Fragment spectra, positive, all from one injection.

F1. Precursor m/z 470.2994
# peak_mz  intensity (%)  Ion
86.096  27  C5H12N+
127.086  10  C6H11N2O+
130.050  12  C5H8NO3+
147.077  27  C5H11N2O3+
155.082  11  C7H11N2O2+
169.133  19  C9H17N2O+
183.150  30  C10H19N2O+
184.154  4
197.130  8  C10H17N2O2+
211.145  32  C11H19N2O2+
244.128  4  C10H18N3O4+
260.161  11  C11H22N3O4+
268.167  8  C13H22N3O3+
302.173  24  C13H24N3O5+
324.229  12  C17H30N3O3+
339.241  17  C17H31N4O3+
357.215  48
358.219  8
359.194  8
367.235  12  C18H31N4O4+
468.282  6
470.299  100  C22H40N5O6+ precursor
Result: Ion C22H40N5O6+, likely [M+H]+ of C22H39N5O6; structure open. Confidence 0.96. Retention time: 135 s.

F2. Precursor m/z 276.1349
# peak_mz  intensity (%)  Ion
84.044  23  C4H6NO+
84.079  2
86.093  5
91.055  4  C7H7+
116.076  3
120.080  100  C8H10N+
129.100  3
130.065  28  C9H8N+
131.069  13
132.079  4
136.079  3
156.075  3
159.091  4  C10H11N2+
169.127  3
175.088  4
186.093  16  C12H12NO+
188.071  4  C11H10NO2+
231.113  53  C13H15N2O2+
232.121  8
258.118  2
259.110  83  C14H15N2O3+
260.110  13
Result: Composition C14H18N3O3+; not identified further. Likely class: Carboxylic acids and derivatives. Confidence 1.00. Retention time: 101 s.

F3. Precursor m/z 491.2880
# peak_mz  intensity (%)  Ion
120.080  3
136.076  25  C8H10NO+
137.079  2
229.156  100  C11H21N2O3+
230.158  11
235.145  10  C13H19N2O2+
263.140  5  C14H19N2O3+
344.184  4
Result: Ion C25H39N4O6+, likely [M+H]+ of C25H38N4O6; structure open. Likely class: Carboxylic acids and derivatives. Confidence 0.98. Retention time: 151 s.
Structure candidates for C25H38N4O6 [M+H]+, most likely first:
- tyrosyl-l-valyl-l-prolyl-l-leucine, CC(C)CC(NC(=O)C1CCCN1C(=O)C(NC(=O)C(N)Cc1ccc(O)cc1)C(C)C)C(=O)O, p=0.46
- CCC(C)C(NC(=O)C1CCCN1C(=O)C(NC(=O)C(N)Cc1ccc(O)cc1)C(C)C)C(=O)O (in silico), p=0.09
- none of these, p=0.45

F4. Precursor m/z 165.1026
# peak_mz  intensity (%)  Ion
82.066  2  C5H8N+
84.955  1
91.052  2
121.077  4  C7H9N2+
122.083  33
123.091  19  C7H11N2+
124.096  2
133.065  1
136.092  1
139.087  1
139.121  1
143.992  1
145.077  1
146.065  1
147.089  3
148.069  1
148.095  1
149.120  1
150.078  1
165.102  100  C9H13N2O+ precursor
Result: Ion C9H13N2O+, likely [M+H]+ of C9H12N2O; structure open. Likely class: Diazines. Confidence 0.97. Retention time: 122 s.

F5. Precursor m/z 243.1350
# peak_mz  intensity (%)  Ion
84.045  39  C4H6NO+
84.081  21  C5H10N+
86.095  100  C5H12N+
115.086  10  C5H11N2O+
120.080  28  C8H10N+
121.090  6
129.101  9  C6H13N2O+
130.049  15  C5H8NO3+
130.086  13  C6H12NO2+
141.064  8
147.112  7  C6H15N2O2+
158.100  9
185.125  6
197.131  90
198.134  12
217.134  40
218.136  6
225.124  51  C11H17N2O3+
226.123  6
228.179  6
229.156  6
243.133  8  C11H19N2O4+ precursor
Result: Ion C11H19N2O4+, likely [M+H]+ of C11H18N2O4; structure open. Likely class: Carboxylic acids and derivatives. Confidence 0.96. Retention time: 126 s.
Structure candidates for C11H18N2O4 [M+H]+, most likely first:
- CC(C)CC1NC(=O)C(CCC(=O)O)NC1=O, p=0.38
- Pyroglutamylleucine, CC(C)CC(NC(=O)C1CCC(=O)N1)C(=O)O, p=0.06
- 3-(5-butan-2-yl-3,6-dioxopiperazin-2-yl)propanoic acid, CCC(C)C1NC(=O)C(CCC(=O)O)NC1=O, p=0.06
- none of these, p=0.50

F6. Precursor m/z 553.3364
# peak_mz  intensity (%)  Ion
86.096  9  C5H12N+
120.081  4  C8H10N+
125.071  5  C6H9N2O+
167.082  11  C8H11N2O2+
183.149  10  C10H19N2O+
184.109  9  C8H14N3O2+
195.078  6  C9H11N2O3+
211.145  12  C11H19N2O2+
212.104  18  C9H14N3O3+
229.155  43  C11H21N2O3+
230.114  22  C9H16N3O4+
239.140  6  C12H19N2O3+
244.130  11  C10H18N3O4+
245.115  6
267.134  5
309.145  13  C15H21N2O5+
325.190  20  C15H25N4O4+
326.178  6
343.200  13
440.251  17
441.255  6
553.337  100  C26H45N6O7+ precursor
Result: Ion C26H45N6O7+, likely [M+H]+ of C26H44N6O7; structure open. Confidence 0.96. Retention time: 150 s.

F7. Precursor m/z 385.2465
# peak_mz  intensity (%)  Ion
86.096  7  C5H12N+
127.086  12  C6H11N2O+
155.082  12  C7H11N2O2+
169.133  3
171.113  3
215.140  100  C10H19N2O3+
216.143  8
268.167  4  C13H22N3O3+
272.162  33  C12H22N3O4+
273.165  4
339.240  3
385.246  10  C18H33N4O5+ precursor
Result: Ion C18H33N4O5+, likely [M+H]+ of C18H32N4O5; structure open. Likely class: Polypeptides. Confidence 1.00. Retention time: 142 s.
Structure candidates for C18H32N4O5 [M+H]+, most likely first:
- CCC(C)C(N)C(=O)NCC(=O)N1CCCC1C(=O)NC(C(=O)O)C(C)C (in silico), p=0.11
- CC(C)CC(N)C(=O)NCC(=O)N1CCCC1C(=O)NC(C(=O)O)C(C)C (in silico), p=0.11
- none of these, p=0.78

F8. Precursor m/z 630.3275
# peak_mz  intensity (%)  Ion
84.081  4  C5H10N+
120.081  6  C8H10N+
129.103  15  C6H13N2O+
130.050  5  C5H8NO3+
147.077  17  C5H11N2O3+
215.140  2
217.121  3
222.126  3
227.106  4
240.135  5  C11H18N3O3+
244.130  57
245.131  7
304.167  3
341.182  2  C15H25N4O5+
369.191  5
385.246  2
387.203  2
391.199  7
484.256  2
627.374  7
628.369  3
630.327  100  C30H44N7O8+ precursor
Result: Ion C30H44N7O8+, likely [M+H]+ of C30H43N7O8; structure open. Confidence 0.93. Retention time: 141 s.
Structure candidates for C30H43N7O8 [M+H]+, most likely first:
- NCCCCC(NC(=O)C1CCC(=O)N1)C(=O)NC(Cc1ccccc1)C(=O)N1CCCC1C(=O)NC(CCC(N)=O)C(=O)O (in silico), p=0.23
- none of these, p=0.77

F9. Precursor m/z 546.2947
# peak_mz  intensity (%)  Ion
86.097  2
110.070  2
116.071  24  C5H10NO2+
136.075  35  C8H10NO+
137.079  3
143.118  13  C7H15N2O+
171.112  7  C8H15N2O2+
215.140  5  C10H19N2O3+
227.104  2
233.129  55  C13H17N2O2+
234.132  7
261.124  85  C14H17N2O3+
262.127  14
268.166  15  C13H22N3O3+
269.166  2
279.135  13
376.189  100
377.191  22
378.194  3
403.235  4
431.230  5  C22H31N4O5+
546.295  4  C27H40N5O7+ precursor
Result: Ion C27H40N5O7+, likely [M+H]+ of C27H39N5O7; structure open. Confidence 1.00. Retention time: 144 s.
Structure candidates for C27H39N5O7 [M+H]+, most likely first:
- CC(N)C(=O)NC(C(=O)N1CCCC1C(=O)NC(Cc1ccc(O)cc1)C(=O)N1CCCC1C(=O)O)C(C)C, p=0.09
- CCC(C)C(NC(=O)CN)C(=O)N1CCCC1C(=O)NC(Cc1ccc(O)cc1)C(=O)N1CCCC1C(=O)O (in silico), p=0.03
- none of these, p=0.88

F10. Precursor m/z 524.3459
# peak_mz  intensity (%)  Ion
86.096  14  C5H12N+
116.070  28  C5H10NO2+
169.133  73  C9H17N2O+
170.136  6
185.165  25  C10H21N2O+
186.168  3
197.129  100  C10H17N2O2+
198.131  11
211.145  5  C11H19N2O2+
213.160  23  C11H21N2O2+
214.162  3
215.140  10  C10H19N2O3+
229.156  4
310.214  39  C16H28N3O3+
311.217  5
312.193  92  C15H26N3O4+
313.196  16
326.209  5  C16H28N3O4+
381.288  11
409.282  26  C21H37N4O4+
410.285  8
425.277  6  C21H37N4O5+
Result: Ion C26H46N5O6+, likely [M+H]+ of C26H45N5O6; structure open. Likely class: Polypeptides. Confidence 0.98. Retention time: 153 s.
Structure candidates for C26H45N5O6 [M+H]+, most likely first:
- CC(C)CC(NC(=O)C(N)C(C)C)C(=O)N1CCCC1C(=O)NC(C(=O)N1CCCC1C(=O)O)C(C)C, p=0.45
- CCC(C)C(NC(=O)C(N)C(C)C)C(=O)N1CCCC1C(=O)NC(C(=O)N1CCCC1C(=O)O)C(C)C (in silico), p=0.05
- none of these, p=0.50

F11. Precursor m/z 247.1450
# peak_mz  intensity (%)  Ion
100.077  12  C5H10NO+
103.040  4
113.035  13  C4H5N2O2+
114.041  4
118.052  4
120.080  100  C8H10N+
121.079  8
122.124  4
129.064  3
134.072  8
142.078  3
147.127  5
155.078  4
156.090  9
174.129  34  C12H16N+
206.102  6
209.265  5
218.141  6
219.090  7
219.151  21  C13H19N2O+
220.152  5
247.145  71  C14H19N2O2+ precursor
Result: Composition C14H19N2O2+; not identified further. Likely class: Carboxylic acids and derivatives. Confidence 0.91. Retention time: 164 s.

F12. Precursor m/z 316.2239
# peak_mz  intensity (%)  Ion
84.081  20  C5H10N+
86.096  100  C5H12N+
120.079  28
125.072  11  C6H9N2O+
129.102  11  C6H13N2O+
147.116  12  C11H15+
153.102  12  C8H13N2O+
159.113  9  C7H15N2O2+
173.129  33  C8H17N2O2+
199.117  12
199.181  80  C11H23N2O+
201.123  13  C9H17N2O3+
203.140  18  C9H19N2O3+
217.134  8  C13H17N2O+
227.117  16
227.176  17  C12H23N2O2+
244.130  7  C10H18N3O4+
244.166  45  C11H22N3O3+
245.167  8
255.115  22
286.166  94
300.170  18
Result: Ion C15H30N3O4+, likely [M+H]+ of C15H29N3O4; structure open. Confidence 0.97. Retention time: 103 s.

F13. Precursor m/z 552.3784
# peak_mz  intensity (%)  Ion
86.096  23  C5H12N+
98.060  4
116.072  4
120.080  5  C8H10N+
126.054  5
155.081  8  C7H11N2O2+
183.150  31  C10H19N2O+
211.145  29  C11H19N2O2+
212.150  6
213.161  3
229.155  100  C11H21N2O3+
230.115  19
230.159  10
235.147  4
245.128  4  C14H17N2O2+
324.231  28  C17H30N3O3+
325.235  4
337.220  3
342.239  8
365.222  4
439.294  8
552.378  66  C28H50N5O6+ precursor
Result: Ion C28H50N5O6+, likely [M+H]+ of C28H49N5O6; structure open. Confidence 0.95. Retention time: 168 s.
Structure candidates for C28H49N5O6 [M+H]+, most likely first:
- CC(C)CC(N)C(=O)N1CCCC1C(=O)NC(CC(C)C)C(=O)N1CCCC1C(=O)NC(CC(C)C)C(=O)O, p=0.33
- CCC(C)C(N)C(=O)N1CCCC1C(=O)NC(C(=O)N1CCCC1C(=O)NC(C(=O)O)C(C)CC)C(C)CC (in silico), p=0.10
- none of these, p=0.57

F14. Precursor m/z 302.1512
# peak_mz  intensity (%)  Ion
84.045  4  C4H6NO+
86.096  8  C5H12N+
110.070  2  C5H8N3+
116.069  16
117.075  3
130.062  4
142.087  2  C7H12NO2+
144.080  2  C10H10N+
146.061  8  C9H8NO+
156.076  2  C6H10N3O2+
157.133  10
158.138  2
159.092  3  C10H11N2+
171.072  2
185.126  3
188.072  26  C11H10NO2+
205.097  26  C11H13N2O2+
206.093  2  C10H12N3O2+
261.127  3
283.166  2
284.102  2
302.150  100  C16H20N3O3+ precursor
Result: Ion C16H20N3O3+, likely [M+H]+ of C16H19N3O3; structure open. Likely class: Carboxylic acids and derivatives. Confidence 0.92. Retention time: 103 s.
Structure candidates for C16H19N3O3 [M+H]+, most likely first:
- prolyltryptophan, O=C(O)C(Cc1c[nH]c2ccccc12)NC(=O)C1CCCN1, p=0.41
- none of these, p=0.59

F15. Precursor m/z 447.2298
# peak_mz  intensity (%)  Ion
84.081  16  C5H10N+
86.096  58  C5H12N+
104.053  40  C4H10NS+
110.071  50  C5H8N3+
116.070  17  C5H10NO2+
129.103  14  C6H13N2O+
136.076  17  C8H10NO+
181.097  13  C9H13N2O2+
183.150  42  C10H19N2O+
201.107  25  C9H17N2OS+
211.145  31  C11H19N2O2+
219.136  17
229.101  41
316.188  78  C14H26N3O5+
317.191  11
342.185  62  C16H28N3O3S+
343.191  15
347.687  12
361.685  13
379.688  62
393.686  21
447.228  100  C19H35N4O6S+ precursor
Result: Ion C19H35N4O6S+, likely [M+H]+ of C19H34N4O6S; structure open. Confidence 0.98. Retention time: 128 s.
Structure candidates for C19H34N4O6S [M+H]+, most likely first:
- CSCCC(N)C(=O)N1CCCC1C(=O)NC(CC(C)C)C(=O)NC(CO)C(=O)O (in silico), p=0.08
- CCC(C)C(NC(=O)C1CCCN1C(=O)C(N)CCSC)C(=O)NC(CO)C(=O)O (in silico), p=0.07
- none of these, p=0.85

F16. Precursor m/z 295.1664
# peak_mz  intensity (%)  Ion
86.097  3  C5H12N+
91.054  11  C7H7+
119.049  11  C8H7O+
121.065  4  C8H9O+
136.076  100  C8H10NO+
137.079  6
295.166  8  C15H23N2O4+ precursor
Result: [M+H]+, C15H22N2O4, CC(C)CC(NC(=O)C(N)Cc1ccc(O)cc1)C(=O)O, H-Tyr-Leu-OH [level 2] The isomer H-Tyr-Ile-OH (CCC(C)C(NC(=O)C(N)Cc1ccc(O)cc1)C(=O)O) fits about as well. Retention time: 99 s.

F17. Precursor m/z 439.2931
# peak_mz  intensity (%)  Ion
86.096  32  C5H12N+
98.060  3
116.071  19  C5H10NO2+
126.055  3
183.149  43  C10H19N2O+
184.153  5
211.145  100  C11H19N2O2+
212.148  10
213.159  3
229.156  35  C11H21N2O3+
230.159  3
296.235  4
324.230  57  C17H30N3O3+
325.233  9
326.209  31
327.212  6
439.293  67  C22H39N4O5+ precursor
Result: Ion C22H39N4O5+, likely [M+H]+ of C22H38N4O5; structure open. Likely class: Polypeptides. Confidence 0.99. Retention time: 155 s.
Structure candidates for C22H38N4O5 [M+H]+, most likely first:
- CC(C)CC(N)C(=O)N1CCCC1C(=O)NC(CC(C)C)C(=O)N1CCCC1C(=O)O (in silico), p=0.07
- CCC(C)C(N)C(=O)N1CCCC1C(=O)NC(CC(C)C)C(=O)N1CCCC1C(=O)O (in silico), p=0.04
- CCC(C)C(NC(=O)C1CCCN1C(=O)C(N)CC(C)C)C(=O)N1CCCC1C(=O)O (in silico), p=0.03
- none of these, p=0.86

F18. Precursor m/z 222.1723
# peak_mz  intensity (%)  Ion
107.061  3
121.075  11  C7H9N2+
122.083  9
133.075  4  C8H9N2+
135.086  3
139.084  6
149.019  2
163.082  2
163.122  100  C10H15N2+
164.125  7
205.144  8  C11H17N4+
222.172  54  C11H20N5+ precursor
Result: Ion C11H20N5+, likely [M+H]+ of C11H19N5; structure open. Likely class: Diazines. Confidence 0.98. Retention time: 98 s.

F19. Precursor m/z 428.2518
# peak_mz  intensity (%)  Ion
86.096  16  C5H12N+
110.070  4  C5H8N3+
129.103  3
130.050  7  C5H8NO3+
147.075  12
157.133  6  C8H17N2O+
169.131  3
183.148  6
197.131  7  C15H17+
211.141  4
215.141  2
227.100  3
244.130  100  C10H18N3O4+
245.132  11
246.135  2
310.212  4
330.204  16  C15H28N3O5+
331.207  3
Result: Ion C19H34N5O6+, likely [M+H]+ of C19H33N5O6; structure open. Confidence 0.99. Retention time: 125 s.
Structure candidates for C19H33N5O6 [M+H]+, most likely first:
- CCC(C)C(NC(=O)C(C)N)C(=O)N1CCCC1C(=O)NC(CCC(N)=O)C(=O)O (in silico), p=0.08
- CC(C)CC(NC(=O)C(C)N)C(=O)N1CCCC1C(=O)NC(CCC(N)=O)C(=O)O (in silico), p=0.05
- none of these, p=0.87

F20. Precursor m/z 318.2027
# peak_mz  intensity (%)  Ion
84.083  2
86.096  25  C5H12N+
110.072  3
116.070  4
118.085  5  C5H12NO2+
120.080  3
128.106  4
130.065  4  C9H8N+
173.129  100  C8H17N2O2+
174.131  7
199.183  2
201.123  22  C9H17N2O3+
202.127  3
203.120  2
227.103  3
231.172  7  C11H23N2O3+
253.165  5
270.190  3
Result: Ion C14H28N3O5+, likely [M+H]+ of C14H27N3O5; structure open. Likely class: Carboxylic acids and derivatives. Confidence 0.98. Retention time: 124 s.
Structure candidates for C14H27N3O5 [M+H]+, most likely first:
- Ser-Leu-Val, CC(C)CC(NC(=O)C(N)CO)C(=O)NC(C(=O)O)C(C)C, p=0.19
- Ser-Ile-Val, CCC(C)C(NC(=O)C(N)CO)C(=O)NC(C(=O)O)C(C)C, p=0.11
- none of these, p=0.70

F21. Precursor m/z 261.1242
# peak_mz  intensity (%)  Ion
84.043  8  C4H6NO+
84.081  19  C5H10N+
86.095  50  C5H12N+
93.071  8  C7H9+
98.063  12
103.055  14  C8H7+
107.049  34  C7H7O+
116.071  33  C5H10NO2+
120.081  80  C8H10N+
129.102  9  C6H13N2O+
136.075  76  C8H10NO+
147.113  10
154.075  19
155.082  17  C7H11N2O2+
157.136  62
158.136  10
170.056  15
171.113  13
215.140  8
233.141  8
244.165  31
261.125  100  C14H17N2O3+ precursor
Result: cyclo(tyrosyl-prolyl), O=C1NC(Cc2ccc(O)cc2)C(=O)N2CCCC12 or a close isomer (C14H16N2O3, [M+H]+). Confidence 0.90. Retention time: 107 s.
Structure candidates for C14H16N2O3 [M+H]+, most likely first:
- cyclo(tyrosyl-prolyl), O=C1NC(Cc2ccc(O)cc2)C(=O)N2CCCC12, p=0.49
- O=C1NC2CCCN(C2=O)C1Cc1ccc(O)cc1, p=0.04
- none of these, p=0.47

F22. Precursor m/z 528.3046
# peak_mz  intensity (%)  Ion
86.097  10  C5H12N+
166.087  7  C9H12NO2+
183.149  49  C10H19N2O+
184.151  9
199.108  9  C9H15N2O3+
211.143  42  C11H19N2O2+
217.119  100  C9H17N2O4+
218.123  10
244.166  15  C11H22N3O3+
265.156  25  C14H21N2O3+
267.135  8  C13H19N2O4+
268.166  6  C13H22N3O3+
312.193  93  C15H26N3O4+
313.198  18
318.169  59
319.169  9
341.221  39
342.223  6
510.295  10  C24H40N5O7+
525.338  19
526.348  9
528.305  92  C24H42N5O8+ precursor
Result: Ion C24H42N5O8+, likely [M+H]+ of C24H41N5O8; structure open. Likely class: Polypeptides. Confidence 0.99. Retention time: 97 s.
Structure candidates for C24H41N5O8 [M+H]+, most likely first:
- CCC(C)C(NC(=O)C1CCCN1)C(=O)NC(C(=O)N1CCCC1C(=O)NC(C(=O)O)C(C)O)C(C)O (in silico), p=0.08
- CC(C)CC(NC(=O)C1CCCN1)C(=O)NC(C(=O)N1CCCC1C(=O)NC(C(=O)O)C(C)O)C(C)O (in silico), p=0.05
- none of these, p=0.87

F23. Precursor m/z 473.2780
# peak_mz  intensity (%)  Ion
120.080  5  C8H10N+
217.134  17  C13H17N2O+
229.155  100  C11H21N2O3+
230.159  12
245.129  12  C14H17N2O2+
376.224  6  C20H30N3O4+
473.279  7  C25H37N4O5+ precursor
Result: Ion C25H37N4O5+, likely [M+H]+ of C25H36N4O5; structure open. Confidence 1.00. Retention time: 158 s.
Structure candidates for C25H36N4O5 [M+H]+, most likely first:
- CCC(C)C(NC(=O)C1CCCN1C(=O)C(Cc1ccccc1)NC(=O)C1CCCN1)C(=O)O (in silico), p=0.19
- CC(C)CC(NC(=O)C1CCCN1C(=O)C(Cc1ccccc1)NC(=O)C1CCCN1)C(=O)O (in silico), p=0.03
- none of these, p=0.78

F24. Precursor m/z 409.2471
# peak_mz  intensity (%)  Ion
83.060  22  C4H7N2+
86.096  21  C5H12N+
110.073  2
129.101  3
139.123  82  C8H15N2+
140.127  8
153.103  3
167.118  51  C9H15N2O+
168.121  4
169.132  2
195.113  100  C10H15N2O2+
196.117  9
197.126  3
199.182  15  C11H23N2O+
215.140  19  C10H19N2O3+
216.143  2
217.124  2
227.177  6
292.166  3
295.166  2
359.193  4
Result: Ion C20H33N4O5+, likely [M+H]+ of C20H32N4O5; structure open. Likely class: Carboxylic acids and derivatives. Confidence 0.98. Retention time: 144 s.
Structure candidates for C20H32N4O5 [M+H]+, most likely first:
- CC(C)C(NC(=O)C1CCCN1C(=O)C1CCCN1C(=O)C1CCCN1)C(=O)O (in silico), p=0.07
- CC(C)C(NC(=O)C1CCCN1C(=O)C1CCCN1)C(=O)N1CCCC1C(=O)O (in silico), p=0.05
- none of these, p=0.88

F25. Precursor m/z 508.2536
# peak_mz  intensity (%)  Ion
83.060  2  C4H7N2+
86.096  10  C5H12N+
93.043  1
110.071  52  C5H8N3+
111.074  3
120.081  2
129.100  2
136.077  1
143.118  1
156.076  2  C6H10N3O2+
209.104  3
215.140  2  C10H19N2O3+
227.115  17
228.121  2
292.130  1
391.211  7  C18H27N6O4+
392.213  2
419.203  11  C19H27N6O5+
420.209  5
437.219  2
490.247  2
508.254  100  C22H34N7O7+ precursor
Result: Ion C22H34N7O7+, likely [M+H]+ of C22H33N7O7; structure open. Likely class: Polypeptides. Confidence 0.92. Retention time: 111 s.
Structure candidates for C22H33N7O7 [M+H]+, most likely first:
- CCC(C)C(NC(=O)CNC(=O)C1CCC(=O)N1)C(=O)NC(Cc1cnc[nH]1)C(=O)NC(C)C(=O)O (in silico), p=0.21
- none of these, p=0.79

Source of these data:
Organism: Escherichia coli
MS platform: maXis 4G
Extract: solid-phase extraction, methanol eluate
Medium: tryptic soy broth
Material: culture supernatant
Title: AMG Bloom Attack
Accession: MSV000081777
